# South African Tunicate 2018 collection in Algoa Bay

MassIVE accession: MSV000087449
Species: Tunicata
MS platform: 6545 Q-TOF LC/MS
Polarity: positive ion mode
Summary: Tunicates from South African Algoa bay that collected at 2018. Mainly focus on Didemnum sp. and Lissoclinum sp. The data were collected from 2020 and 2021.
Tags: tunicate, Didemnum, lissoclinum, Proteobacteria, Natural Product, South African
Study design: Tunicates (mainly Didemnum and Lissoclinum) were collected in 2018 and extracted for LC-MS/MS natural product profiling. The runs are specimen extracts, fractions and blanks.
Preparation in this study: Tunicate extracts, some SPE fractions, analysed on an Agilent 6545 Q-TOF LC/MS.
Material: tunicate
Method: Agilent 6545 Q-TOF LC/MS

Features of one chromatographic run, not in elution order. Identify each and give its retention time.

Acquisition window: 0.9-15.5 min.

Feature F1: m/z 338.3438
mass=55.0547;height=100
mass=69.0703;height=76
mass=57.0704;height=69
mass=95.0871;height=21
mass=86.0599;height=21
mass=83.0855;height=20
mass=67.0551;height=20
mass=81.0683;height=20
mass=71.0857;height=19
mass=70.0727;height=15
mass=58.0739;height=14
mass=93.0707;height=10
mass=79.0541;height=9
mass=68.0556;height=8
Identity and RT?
Ion C22H44NO+, likely [M+H]+ of C22H43NO; structure open. (p = 0.93). RT = 9.0 min.
Assigned peaks: 93.0707: C7H9+; 86.0599: C4H8NO+; 83.0855: C6H11+; 79.0541: C6H7+; 71.0857: C5H11+; 69.0703: C5H9+; 67.0551: C5H7+; 57.0704: C4H9+; 55.0547: C4H7+

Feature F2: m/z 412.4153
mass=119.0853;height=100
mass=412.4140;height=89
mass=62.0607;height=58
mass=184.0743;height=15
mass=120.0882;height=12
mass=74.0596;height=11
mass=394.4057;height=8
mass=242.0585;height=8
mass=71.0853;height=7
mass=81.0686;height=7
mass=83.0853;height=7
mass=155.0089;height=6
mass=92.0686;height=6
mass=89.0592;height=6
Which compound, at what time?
Lipid: NAE 24:0 (C26H53NO2, [M+H]+). RT = 5.3 min.
Assigned peaks: 412.4140: precursor; 394.4057: C26H52NO+; 119.0853: C9H11+; 83.0853: C6H11+; 74.0596: C3H8NO+; 71.0853: C5H11+; 62.0607: C2H8NO+

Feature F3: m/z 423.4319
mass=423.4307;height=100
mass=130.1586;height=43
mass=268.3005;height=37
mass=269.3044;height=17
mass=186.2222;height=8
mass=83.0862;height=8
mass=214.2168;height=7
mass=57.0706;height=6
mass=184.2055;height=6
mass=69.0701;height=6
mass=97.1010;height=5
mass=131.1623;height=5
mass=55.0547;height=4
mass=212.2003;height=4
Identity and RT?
Ion C27H55N2O+, likely [M+H]+ of C27H54N2O; structure open. (p = 0.94). RT = 10.0 min.
Assigned peaks: 423.4307: precursor; 268.3005: C18H38N+; 214.2168: C13H28NO+; 212.2003: C13H26NO+; 186.2222: C12H28N+; 184.2055: C12H26N+; 130.1586: C8H20N+; 97.1010: C7H13+; 83.0862: C6H11+; 69.0701: C5H9+; 57.0706: C4H9+; 55.0547: C4H7+
Candidates for C27H54N2O [M+H]+, with the chance of each: CCCCCCCCC=CCCCCCCCCNC(=O)NCCCCCCCC (in silico): 0.22; other: 0.78

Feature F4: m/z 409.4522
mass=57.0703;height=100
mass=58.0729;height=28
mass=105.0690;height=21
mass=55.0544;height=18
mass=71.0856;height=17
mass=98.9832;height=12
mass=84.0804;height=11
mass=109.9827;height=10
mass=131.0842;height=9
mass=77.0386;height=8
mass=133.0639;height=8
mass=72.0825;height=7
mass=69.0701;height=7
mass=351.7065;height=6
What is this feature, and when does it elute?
Ion formula C27H57N2+; adduct and structure open. This ion alone may not settle the call. (p = 0.91). RT = 6.8 min.
Assigned peaks: 84.0804: C5H10N+; 71.0856: C5H11+; 69.0701: C5H9+; 57.0703: C4H9+; 55.0544: C4H7+

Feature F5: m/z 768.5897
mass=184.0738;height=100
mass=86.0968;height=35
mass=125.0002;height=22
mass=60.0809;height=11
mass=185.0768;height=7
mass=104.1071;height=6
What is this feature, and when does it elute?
ether phosphatidylcholine; PC O-36:4; C44H82NO7P; [M+H]+. RT = 14.4 min.
Assigned peaks: 125.0002: C2H6O4P+; 104.1071: C5H14NO+; 86.0968: C5H12N+; 60.0809: C3H10N+

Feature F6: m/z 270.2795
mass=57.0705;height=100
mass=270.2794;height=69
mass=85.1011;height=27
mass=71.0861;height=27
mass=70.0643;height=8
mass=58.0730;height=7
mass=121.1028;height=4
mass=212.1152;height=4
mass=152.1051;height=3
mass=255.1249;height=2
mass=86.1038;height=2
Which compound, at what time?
Ion formula C17H36NO+; adduct and structure open. (p = 1.00). RT = 7.2 min.
Assigned peaks: 270.2794: precursor; 85.1011: C6H13+; 71.0861: C5H11+; 70.0643: C4H8N+; 57.0705: C4H9+

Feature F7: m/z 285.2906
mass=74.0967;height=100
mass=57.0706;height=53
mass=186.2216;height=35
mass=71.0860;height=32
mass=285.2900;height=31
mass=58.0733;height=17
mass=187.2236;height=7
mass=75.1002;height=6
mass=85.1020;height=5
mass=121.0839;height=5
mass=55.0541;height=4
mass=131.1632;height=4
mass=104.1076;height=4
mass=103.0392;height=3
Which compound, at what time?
Ion C17H37N2O+, likely [M+H]+ of C17H36N2O; structure open. Class: Organic carbonic acids and derivatives. (p = 0.97). RT = 5.5 min.
Assigned peaks: 285.2900: precursor; 186.2216: C12H28N+; 104.1076: C5H14NO+; 85.1020: C6H13+; 74.0967: C4H12N+; 71.0860: C5H11+; 57.0706: C4H9+; 55.0541: C4H7+
Candidates for C17H36N2O [M+H]+, with the chance of each: 1-butyl-3-dodecylurea, CCCCCCCCCCCCNC(=O)NCCCC: 0.19; other: 0.81

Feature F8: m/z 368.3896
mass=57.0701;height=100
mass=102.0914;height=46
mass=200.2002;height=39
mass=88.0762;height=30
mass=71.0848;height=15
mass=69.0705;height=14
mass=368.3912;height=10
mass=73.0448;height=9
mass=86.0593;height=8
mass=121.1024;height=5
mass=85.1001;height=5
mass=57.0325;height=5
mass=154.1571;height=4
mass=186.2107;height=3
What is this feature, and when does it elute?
Ion C24H50NO+, likely [M+H]+ of C24H49NO; structure open. (p = 0.93). RT = 9.7 min.
Assigned peaks: 368.3912: precursor; 200.2002: C12H26NO+; 102.0914: C5H12NO+; 88.0762: C4H10NO+; 86.0593: C4H8NO+; 71.0848: C5H11+; 69.0705: C5H9+; 57.0701: C4H9+
Candidates for C24H49NO [M+H]+, with the chance of each: tetracosanamide, CCCCCCCCCCCCCCCCCCCCCCCC(N)=O: 0.48; N-dodecyldodecanamide, CCCCCCCCCCCCNC(=O)CCCCCCCCCCC: 0.05; N-octylhexadecanamide, CCCCCCCCCCCCCCCC(=O)NCCCCCCCC: 0.04; other: 0.43

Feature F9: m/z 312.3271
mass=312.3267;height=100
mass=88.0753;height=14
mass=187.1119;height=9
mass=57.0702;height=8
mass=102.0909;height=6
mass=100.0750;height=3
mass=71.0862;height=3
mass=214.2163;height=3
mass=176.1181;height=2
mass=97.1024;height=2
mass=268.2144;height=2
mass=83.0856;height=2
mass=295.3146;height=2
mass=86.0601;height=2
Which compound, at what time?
Ion C20H42NO+, likely [M+H]+ of C20H41NO; structure open. (p = 0.92). RT = 8.7 min.
Assigned peaks: 312.3267: precursor; 214.2163: C13H28NO+; 102.0909: C5H12NO+; 100.0750: C5H10NO+; 88.0753: C4H10NO+; 86.0601: C4H8NO+; 83.0856: C6H11+; 71.0862: C5H11+; 57.0702: C4H9+
Candidates for C20H41NO [M+H]+, with the chance of each: Icosanamide, CCCCCCCCCCCCCCCCCCCC(N)=O: 0.38; other: 0.62

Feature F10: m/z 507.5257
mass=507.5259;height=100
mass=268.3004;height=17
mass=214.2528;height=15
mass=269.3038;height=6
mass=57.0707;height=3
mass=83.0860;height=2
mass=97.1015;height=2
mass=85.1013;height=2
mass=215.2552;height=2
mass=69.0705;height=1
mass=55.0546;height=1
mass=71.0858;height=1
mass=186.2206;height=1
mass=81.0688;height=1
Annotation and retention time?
Ion formula C33H67N2O+; adduct and structure open. (p = 0.97). RT = 13.5 min.
Assigned peaks: 507.5259: precursor; 268.3004: C18H38N+; 214.2528: C14H32N+; 186.2206: C12H28N+; 97.1015: C7H13+; 85.1013: C6H13+; 83.0860: C6H11+; 71.0858: C5H11+; 69.0705: C5H9+; 57.0707: C4H9+; 55.0546: C4H7+

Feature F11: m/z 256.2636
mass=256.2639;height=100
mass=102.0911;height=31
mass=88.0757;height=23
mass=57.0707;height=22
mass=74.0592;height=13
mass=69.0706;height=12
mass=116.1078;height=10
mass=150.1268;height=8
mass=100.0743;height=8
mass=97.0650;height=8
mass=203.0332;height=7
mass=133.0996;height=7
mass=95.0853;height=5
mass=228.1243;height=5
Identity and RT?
Ion C16H34NO+, likely [M+H]+ of C16H33NO; structure open. (p = 0.95). RT = 5.9 min.
Assigned peaks: 256.2639: precursor; 116.1078: C6H14NO+; 102.0911: C5H12NO+; 97.0650: C6H9O+; 95.0853: C7H11+; 88.0757: C4H10NO+; 74.0592: C3H8NO+; 69.0706: C5H9+; 57.0707: C4H9+
Candidates for C16H33NO [M+H]+, with the chance of each: Palmitamide, CCCCCCCCCCCCCCCC(N)=O: 0.21; other: 0.79

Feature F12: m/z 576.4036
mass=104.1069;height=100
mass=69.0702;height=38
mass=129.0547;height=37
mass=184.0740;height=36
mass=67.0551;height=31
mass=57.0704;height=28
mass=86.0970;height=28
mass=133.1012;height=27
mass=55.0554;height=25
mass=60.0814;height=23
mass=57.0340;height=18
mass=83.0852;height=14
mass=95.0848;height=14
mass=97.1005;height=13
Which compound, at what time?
[M+H]+ of LPC 22:2, C30H58NO7P (rule-based lipid annotation). Double-bond position and branching are not determined. RT = 7.2 min.
Assigned peaks: 133.1012: C10H13+; 129.0547: C6H9O3+; 104.1069: C5H14NO+; 97.1005: C7H13+; 95.0848: C7H11+; 86.0970: C5H12N+; 83.0852: C6H11+; 69.0702: C5H9+; 67.0551: C5H7+; 60.0814: C3H10N+; 57.0704: C4H9+; 57.0340: C3H5O+

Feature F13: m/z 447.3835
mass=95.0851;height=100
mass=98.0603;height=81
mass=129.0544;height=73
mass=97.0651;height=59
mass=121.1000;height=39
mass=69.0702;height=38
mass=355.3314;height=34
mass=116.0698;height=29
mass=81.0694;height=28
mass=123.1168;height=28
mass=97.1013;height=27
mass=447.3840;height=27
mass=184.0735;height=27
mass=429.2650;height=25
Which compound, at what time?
Ion formula C29H51O3+; adduct and structure open. (p = 0.92). RT = 6.7 min.
Assigned peaks: 447.3840: precursor; 129.0544: C6H9O3+; 123.1168: C9H15+; 97.1013: C7H13+; 97.0651: C6H9O+; 95.0851: C7H11+; 81.0694: C6H9+; 69.0702: C5H9+

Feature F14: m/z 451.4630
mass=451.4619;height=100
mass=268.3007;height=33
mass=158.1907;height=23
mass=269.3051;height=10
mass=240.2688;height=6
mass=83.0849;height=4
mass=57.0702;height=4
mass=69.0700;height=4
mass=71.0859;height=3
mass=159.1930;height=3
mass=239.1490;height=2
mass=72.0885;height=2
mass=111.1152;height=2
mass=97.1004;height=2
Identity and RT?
Ion C29H59N2O+, likely [M+H]+ of C29H58N2O; structure open. (p = 0.91). RT = 10.8 min.
Assigned peaks: 451.4619: precursor; 268.3007: C18H38N+; 240.2688: C16H34N+; 158.1907: C10H24N+; 97.1004: C7H13+; 83.0849: C6H11+; 71.0859: C5H11+; 69.0700: C5H9+; 57.0702: C4H9+
Candidates for C29H58N2O [M+H]+, with the chance of each: CCCCCCCCC=CCCCCCCCCNC(=O)NCCCCCCCCCC (in silico): 0.22; other: 0.78

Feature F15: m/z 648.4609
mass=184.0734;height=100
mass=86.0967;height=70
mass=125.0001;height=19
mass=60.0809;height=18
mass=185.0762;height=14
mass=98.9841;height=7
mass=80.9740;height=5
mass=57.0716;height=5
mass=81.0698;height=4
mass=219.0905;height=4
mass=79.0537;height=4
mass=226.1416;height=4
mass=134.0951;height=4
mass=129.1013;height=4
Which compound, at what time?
Lipid: PC 26:1 (C34H66NO8P, [M+H]+). Only the total of carbons and double bonds is known. RT = 5.3 min.
Assigned peaks: 125.0001: C2H6O4P+; 98.9841: H4O4P+; 86.0967: C5H12N+; 81.0698: C6H9+; 80.9740: H2O3P+; 79.0537: C6H7+; 60.0809: C3H10N+

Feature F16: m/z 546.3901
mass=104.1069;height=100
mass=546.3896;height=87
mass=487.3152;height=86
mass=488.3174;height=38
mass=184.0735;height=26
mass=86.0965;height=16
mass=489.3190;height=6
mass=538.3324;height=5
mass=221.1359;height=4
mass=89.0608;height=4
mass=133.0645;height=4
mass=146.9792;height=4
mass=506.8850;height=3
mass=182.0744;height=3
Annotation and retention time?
Ion C27H58NNaO6P+, likely [M+Na]+ of C27H58NO6P; structure open. (p = 0.96). RT = 5.4 min.
Assigned peaks: 546.3896: precursor; 487.3152: C24H49NaO6P+; 104.1069: C5H14NO+; 86.0965: C5H12N+
Candidates for C27H58NO6P [M+Na]+, with the chance of each: Edelfosine, CCCCCCCCCCCCCCCCCCOCC(COP(=O)([O-])OCC[N+](C)(C)C)OC: 0.46; other: 0.54

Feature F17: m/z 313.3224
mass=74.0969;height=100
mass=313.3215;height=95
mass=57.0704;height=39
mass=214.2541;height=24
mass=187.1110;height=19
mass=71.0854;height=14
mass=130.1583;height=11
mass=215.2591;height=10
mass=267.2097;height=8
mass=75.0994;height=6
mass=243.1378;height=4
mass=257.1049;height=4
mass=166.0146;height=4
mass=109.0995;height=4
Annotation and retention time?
Ion C19H41N2O+, likely [M+H]+ of C19H40N2O; structure open. (p = 0.96). RT = 6.9 min.
Assigned peaks: 313.3215: precursor; 130.1583: C8H20N+; 74.0969: C4H12N+; 71.0854: C5H11+; 57.0704: C4H9+
Candidates for C19H40N2O [M+H]+, with the chance of each: 1-butyl-3-tetradecylurea, CCCCCCCCCCCCCCNC(=O)NCCCC: 0.15; other: 0.85

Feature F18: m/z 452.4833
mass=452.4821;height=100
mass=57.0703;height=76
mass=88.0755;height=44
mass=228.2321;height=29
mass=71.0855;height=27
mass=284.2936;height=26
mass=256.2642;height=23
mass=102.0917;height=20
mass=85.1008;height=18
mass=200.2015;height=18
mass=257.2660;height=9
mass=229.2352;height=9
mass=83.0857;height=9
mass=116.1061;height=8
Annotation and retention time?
Ion C30H62NO+, likely [M+H]+ of C30H61NO; structure open. (p = 0.93). RT = 13.0 min.
Assigned peaks: 452.4821: precursor; 284.2936: C18H38NO+; 256.2642: C16H34NO+; 228.2321: C14H30NO+; 200.2015: C12H26NO+; 116.1061: C6H14NO+; 102.0917: C5H12NO+; 88.0755: C4H10NO+; 85.1008: C6H13+; 83.0857: C6H11+; 71.0855: C5H11+; 57.0703: C4H9+
Candidates for C30H61NO [M+H]+, with the chance of each: N-tetradecylhexadecanamide, CCCCCCCCCCCCCCCC(=O)NCCCCCCCCCCCCCC: 0.49; N-dodecyloctadecanamide, CCCCCCCCCCCCCCCCCC(=O)NCCCCCCCCCCCC: 0.14; N-hexadecyltetradecanamide, CCCCCCCCCCCCCCCCNC(=O)CCCCCCCCCCCCC: 0.05; other: 0.32

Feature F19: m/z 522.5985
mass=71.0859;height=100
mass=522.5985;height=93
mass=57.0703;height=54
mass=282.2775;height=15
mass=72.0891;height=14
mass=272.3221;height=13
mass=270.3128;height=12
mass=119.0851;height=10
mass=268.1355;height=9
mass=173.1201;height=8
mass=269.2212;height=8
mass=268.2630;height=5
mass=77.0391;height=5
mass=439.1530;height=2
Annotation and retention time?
Ion formula C36H76N+; adduct and structure open. Class: Organonitrogen compounds. (p = 0.99). RT = 12.1 min.
Assigned peaks: 522.5985: precursor; 71.0859: C5H11+; 57.0703: C4H9+

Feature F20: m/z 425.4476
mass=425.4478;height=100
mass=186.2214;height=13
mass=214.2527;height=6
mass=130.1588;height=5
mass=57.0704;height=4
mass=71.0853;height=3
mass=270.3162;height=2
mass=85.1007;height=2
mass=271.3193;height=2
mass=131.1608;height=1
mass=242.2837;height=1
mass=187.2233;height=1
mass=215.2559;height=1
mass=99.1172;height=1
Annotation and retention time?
Ion C27H57N2O+, likely [M+H]+ of C27H56N2O; structure open. (p = 0.95). RT = 10.7 min.
Assigned peaks: 425.4478: precursor; 270.3162: C18H40N+; 242.2837: C16H36N+; 214.2527: C14H32N+; 186.2214: C12H28N+; 130.1588: C8H20N+; 99.1172: C7H15+; 85.1007: C6H13+; 71.0853: C5H11+; 57.0704: C4H9+
Candidates for C27H56N2O [M+H]+, with the chance of each: 1-dodecyl-3-tetradecylurea, CCCCCCCCCCCCCCNC(=O)NCCCCCCCCCCCC: 0.13; 1-octadecyl-3-octylurea, CCCCCCCCCCCCCCCCCCNC(=O)NCCCCCCCC: 0.07; other: 0.80

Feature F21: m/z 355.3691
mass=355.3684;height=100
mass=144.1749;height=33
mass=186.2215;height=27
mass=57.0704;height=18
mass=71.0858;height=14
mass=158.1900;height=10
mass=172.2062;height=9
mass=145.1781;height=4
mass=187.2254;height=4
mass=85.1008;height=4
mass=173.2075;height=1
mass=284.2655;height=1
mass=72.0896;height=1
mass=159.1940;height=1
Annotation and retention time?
Ion C22H47N2O+, likely [M+H]+ of C22H46N2O; structure open. (p = 1.00). RT = 8.4 min.
Assigned peaks: 355.3684: precursor; 186.2215: C12H28N+; 172.2062: C11H26N+; 158.1900: C10H24N+; 144.1749: C9H22N+; 85.1008: C6H13+; 71.0858: C5H11+; 57.0704: C4H9+
Candidates for C22H46N2O [M+H]+, with the chance of each: 1-dodecyl-3-nonylurea, CCCCCCCCCCCCNC(=O)NCCCCCCCCC: 0.47; other: 0.53

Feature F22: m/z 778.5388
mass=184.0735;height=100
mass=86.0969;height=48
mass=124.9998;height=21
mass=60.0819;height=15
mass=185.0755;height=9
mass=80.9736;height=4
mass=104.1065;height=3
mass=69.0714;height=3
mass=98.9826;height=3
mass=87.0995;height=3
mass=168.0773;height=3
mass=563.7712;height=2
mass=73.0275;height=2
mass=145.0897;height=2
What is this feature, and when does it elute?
Level 3: PC 36:6 | C44H76NO8P | [M+H]+. RT = 14.5 min.
Assigned peaks: 124.9998: C2H6O4P+; 86.0969: C5H12N+; 80.9736: H2O3P+

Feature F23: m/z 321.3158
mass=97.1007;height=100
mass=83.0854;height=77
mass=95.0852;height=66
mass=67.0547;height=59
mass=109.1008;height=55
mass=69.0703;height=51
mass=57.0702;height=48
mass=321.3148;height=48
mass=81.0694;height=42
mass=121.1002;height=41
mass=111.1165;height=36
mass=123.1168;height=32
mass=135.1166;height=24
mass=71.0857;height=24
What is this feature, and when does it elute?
Ion formula C22H41O+; adduct and structure open. (p = 1.00). RT = 8.8 min.
Assigned peaks: 321.3148: precursor; 135.1166: C10H15+; 123.1168: C9H15+; 121.1002: C9H13+; 111.1165: C8H15+; 109.1008: C8H13+; 97.1007: C7H13+; 95.0852: C7H11+; 83.0854: C6H11+; 81.0694: C6H9+; 71.0857: C5H11+; 69.0703: C5H9+; 67.0547: C5H7+; 57.0702: C4H9+

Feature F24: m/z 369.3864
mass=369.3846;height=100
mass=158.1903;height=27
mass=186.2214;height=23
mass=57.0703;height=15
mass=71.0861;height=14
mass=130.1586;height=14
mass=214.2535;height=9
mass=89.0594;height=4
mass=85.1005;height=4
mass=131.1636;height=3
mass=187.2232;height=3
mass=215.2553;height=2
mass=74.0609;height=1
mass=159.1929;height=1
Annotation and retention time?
Ion C23H49N2O+, likely [M+H]+ of C23H48N2O; structure open. (p = 0.93). RT = 9.1 min.
Assigned peaks: 369.3846: precursor; 214.2535: C14H32N+; 186.2214: C12H28N+; 158.1903: C10H24N+; 130.1586: C8H20N+; 85.1005: C6H13+; 74.0609: C3H8NO+; 71.0861: C5H11+; 57.0703: C4H9+
Candidates for C23H48N2O [M+H]+, with the chance of each: 1-decyl-3-dodecylurea, CCCCCCCCCCCCNC(=O)NCCCCCCCCCC: 0.26; 1-octyl-3-tetradecylurea, CCCCCCCCCCCCCCNC(=O)NCCCCCCCC: 0.09; other: 0.65

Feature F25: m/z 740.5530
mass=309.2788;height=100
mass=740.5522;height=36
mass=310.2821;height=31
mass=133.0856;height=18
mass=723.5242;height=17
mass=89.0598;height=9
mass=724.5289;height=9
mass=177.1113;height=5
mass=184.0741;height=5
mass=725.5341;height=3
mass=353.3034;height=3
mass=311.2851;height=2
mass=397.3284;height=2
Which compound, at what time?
Ion C38H78NO12+, likely [M+NH4]+ of C38H74O12; structure open. (p = 0.95). RT = 7.1 min.
Assigned peaks: 740.5522: precursor; 723.5242: C38H75O12+; 309.2788: C20H37O2+; 177.1113: C8H17O4+; 133.0856: C6H13O3+; 89.0598: C4H9O2+
Candidates for C38H74O12 [M+NH4]+, with the chance of each: CCCCCCCCC=CCCCCCCCC(=O)OCCOCCOCCOCCOCCOCCOCCOCCOCCOCCO (in silico): 0.22; other: 0.78
